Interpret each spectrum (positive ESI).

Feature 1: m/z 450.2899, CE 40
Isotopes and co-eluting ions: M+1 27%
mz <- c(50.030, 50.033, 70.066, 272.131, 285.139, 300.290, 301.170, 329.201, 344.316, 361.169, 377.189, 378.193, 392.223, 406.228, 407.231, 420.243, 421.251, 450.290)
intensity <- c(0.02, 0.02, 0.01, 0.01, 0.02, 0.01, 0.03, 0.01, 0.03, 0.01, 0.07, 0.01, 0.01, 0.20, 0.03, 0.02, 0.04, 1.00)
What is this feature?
Composition C31H36N3+; not identified further. Likely class: Benzene and substituted derivatives. Confidence 0.93. It comes off at 6.6 min.
Assigned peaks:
  70.066 C4H8N+
  285.139 C20H17N2+
  301.170 C21H21N2+
  329.201 C23H25N2+
  406.228 C28H28N3+ (C3H8 lost)
  420.243 C29H30N3+ (C2H6 lost)
  421.251 C29H31N3+•
  450.290 C31H36N3+ (precursor)

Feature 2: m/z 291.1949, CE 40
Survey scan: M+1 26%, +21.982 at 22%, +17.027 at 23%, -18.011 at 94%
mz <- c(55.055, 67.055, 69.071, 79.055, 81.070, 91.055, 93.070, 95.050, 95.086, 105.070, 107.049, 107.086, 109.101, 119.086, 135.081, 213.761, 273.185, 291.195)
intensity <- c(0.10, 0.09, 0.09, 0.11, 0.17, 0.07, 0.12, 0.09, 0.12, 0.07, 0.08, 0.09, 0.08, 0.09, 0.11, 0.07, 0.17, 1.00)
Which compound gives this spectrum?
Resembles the [M+H-H2O]+ spectrum of FA 18:3;O2 (m/z 293.2111); the precursor differs by -H2. Ion formula C18H27O3+. The scaffold is a hypothesis. It comes off at 6.5 min.
Assigned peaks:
  55.055 C4H7+
  67.055 C5H7+
  69.071 C5H9+
  79.055 C6H7+
  81.070 C6H9+
  91.055 C7H7+
  93.070 C7H9+
  95.050 C6H7O+
  95.086 C7H11+
  105.070 C8H9+
  107.049 C7H7O+
  107.086 C8H11+
  109.101 C8H13+
  119.086 C9H11+
  135.081 C9H11O+
  273.185 C18H25O2+ (H2O lost)
  291.195 C18H27O3+ (precursor)

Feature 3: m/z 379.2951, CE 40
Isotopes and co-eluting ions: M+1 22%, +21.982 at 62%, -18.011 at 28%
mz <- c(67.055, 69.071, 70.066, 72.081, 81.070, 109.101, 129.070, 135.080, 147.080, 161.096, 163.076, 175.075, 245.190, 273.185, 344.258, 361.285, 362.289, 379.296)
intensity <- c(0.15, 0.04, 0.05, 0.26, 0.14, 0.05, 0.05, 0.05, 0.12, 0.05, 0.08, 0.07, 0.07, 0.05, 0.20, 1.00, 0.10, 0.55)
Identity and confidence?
Best ion formula, uncertain: C22H39N2O3+. Confidence 0.78. It comes off at 6.6 min.
Assigned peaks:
  67.055 C5H7+
  69.071 C5H9+
  70.066 C4H8N+
  72.081 C4H10N+
  81.070 C6H9+
  109.101 C8H13+
  129.070 C10H9+
  135.080 C9H11O+
  147.080 C10H11O+
  161.096 C11H13O+
  163.076 C10H11O2+
  175.075 C11H11O2+
  245.190 C17H25O+
  344.258 C22H34NO2+ (H2O + NH3 lost)
  361.285 C22H37N2O2+ (H2O lost)
  379.296 C22H39N2O3+ (precursor)

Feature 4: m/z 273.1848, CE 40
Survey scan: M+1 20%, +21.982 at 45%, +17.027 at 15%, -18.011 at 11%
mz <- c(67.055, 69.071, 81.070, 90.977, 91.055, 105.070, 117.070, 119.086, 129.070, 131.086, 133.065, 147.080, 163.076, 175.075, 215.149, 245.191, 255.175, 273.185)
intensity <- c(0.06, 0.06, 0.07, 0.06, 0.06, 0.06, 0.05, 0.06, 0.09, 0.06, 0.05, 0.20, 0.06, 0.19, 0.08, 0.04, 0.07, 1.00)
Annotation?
Composition C18H25O2+; not identified further. Confidence 1.00. It comes off at 6.5 min.
Assigned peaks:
  67.055 C5H7+
  69.071 C5H9+
  81.070 C6H9+
  91.055 C7H7+
  105.070 C8H9+
  117.070 C9H9+
  119.086 C9H11+
  129.070 C10H9+
  131.086 C10H11+
  133.065 C9H9O+
  147.080 C10H11O+
  163.076 C10H11O2+
  175.075 C11H11O2+ (C7H14 lost)
  245.191 C17H25O+ (CO lost)
  255.175 C18H23O+ (H2O lost)
  273.185 C18H25O2+ (precursor)

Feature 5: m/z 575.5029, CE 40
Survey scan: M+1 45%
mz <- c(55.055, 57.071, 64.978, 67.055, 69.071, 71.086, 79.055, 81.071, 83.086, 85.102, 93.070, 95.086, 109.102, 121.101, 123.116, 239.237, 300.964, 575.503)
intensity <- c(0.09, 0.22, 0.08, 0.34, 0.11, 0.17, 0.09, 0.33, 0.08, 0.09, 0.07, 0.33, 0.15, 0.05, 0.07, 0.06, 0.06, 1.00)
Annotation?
Ion C37H67O4+, likely [M+H-H2O]+ of C37H68O5; structure open. Likely class: Glycerolipids. Confidence 0.93. It comes off at 6.6 min.
Assigned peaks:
  55.055 C4H7+
  57.071 C4H9+
  67.055 C5H7+
  69.071 C5H9+
  71.086 C5H11+
  79.055 C6H7+
  81.071 C6H9+
  83.086 C6H11+
  85.102 C6H13+
  93.070 C7H9+
  95.086 C7H11+
  109.102 C8H13+
  121.101 C9H13+
  123.116 C9H15+
  239.237 C16H31O+
  575.503 C37H67O4+ (precursor)

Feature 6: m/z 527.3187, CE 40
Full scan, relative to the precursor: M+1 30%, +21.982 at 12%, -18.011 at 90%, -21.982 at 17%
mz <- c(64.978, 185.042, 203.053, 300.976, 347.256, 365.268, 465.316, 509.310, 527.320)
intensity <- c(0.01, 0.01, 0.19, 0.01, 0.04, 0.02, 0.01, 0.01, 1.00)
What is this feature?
Ion C26H48NaO9+, likely [M+Na]+ of C26H48O9; structure open. Confidence 0.90. It comes off at 6.5 min.
Assigned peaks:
  203.053 C6H12NaO6+
  347.256 C20H36NaO3+
  365.268 C20H38NaO4+
  509.310 C26H46NaO8+ (H2O lost)
  527.320 C26H48NaO9+ (precursor)

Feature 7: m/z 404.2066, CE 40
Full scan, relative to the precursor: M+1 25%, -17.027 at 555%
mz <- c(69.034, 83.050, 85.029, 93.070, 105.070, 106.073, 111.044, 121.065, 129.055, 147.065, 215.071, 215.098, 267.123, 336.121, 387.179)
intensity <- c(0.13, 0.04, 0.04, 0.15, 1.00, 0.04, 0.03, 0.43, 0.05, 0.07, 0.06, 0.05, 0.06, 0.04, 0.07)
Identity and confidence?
Ion C22H30NO6+, likely [M+NH4]+ of C22H26O6; structure open. Confidence 0.96. It comes off at 6.5 min.
Chance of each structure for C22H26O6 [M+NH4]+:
  0.47 Cc1ccc(C2OC3COC(c4ccc(C)cc4)OC3C(C(O)CO)O2)cc1
  0.09 Cc1ccc(C2OCC(C(O)C(O)C3COC(c4ccc(C)cc4)O3)O2)cc1
  0.04 Cc1ccccc1C1OC2COC(c3ccccc3C)OC2C(C(O)CO)O1
  0.03 Cc1ccc(C2OCC(C3OC(c4ccc(C)cc4)OC3C(O)CO)O2)cc1
  0.37 none of these
Assigned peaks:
  69.034 C4H5O+
  83.050 C5H7O+
  93.070 C7H9+
  105.070 C8H9+
  121.065 C8H9O+
  129.055 C6H9O3+
  147.065 C6H11O4+
  215.071 C13H11O3+
  267.123 C14H19O5+

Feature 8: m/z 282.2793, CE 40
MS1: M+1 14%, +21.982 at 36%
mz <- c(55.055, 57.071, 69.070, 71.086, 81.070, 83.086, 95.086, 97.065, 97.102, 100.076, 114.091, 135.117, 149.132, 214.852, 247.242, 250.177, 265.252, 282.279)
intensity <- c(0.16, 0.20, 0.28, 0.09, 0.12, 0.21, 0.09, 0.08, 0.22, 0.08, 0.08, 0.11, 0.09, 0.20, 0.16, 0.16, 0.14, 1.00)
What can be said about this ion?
Composition C18H36NO+; not identified further. Likely class: Fatty Acyls. Confidence 0.99. It comes off at 6.6 min.
Assigned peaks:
  55.055 C4H7+
  57.071 C4H9+
  69.070 C5H9+
  71.086 C5H11+
  81.070 C6H9+
  83.086 C6H11+
  95.086 C7H11+
  97.065 C6H9O+
  97.102 C7H13+
  100.076 C5H10NO+
  114.091 C6H12NO+
  135.117 C10H15+
  149.132 C11H17+
  247.242 C18H31+ (H2O + NH3 lost)
  282.279 C18H36NO+ (precursor)

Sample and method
Organism: Triticum aestivum
Instrument: Thermo Q Exactive HF-X Orbitrap
Strain: Zhoumai 22
Material: grain
Extract: 80% methanol
Method: positive polarity, C18
Sample: sample source: wheat grains; cultivar: ZM22
Data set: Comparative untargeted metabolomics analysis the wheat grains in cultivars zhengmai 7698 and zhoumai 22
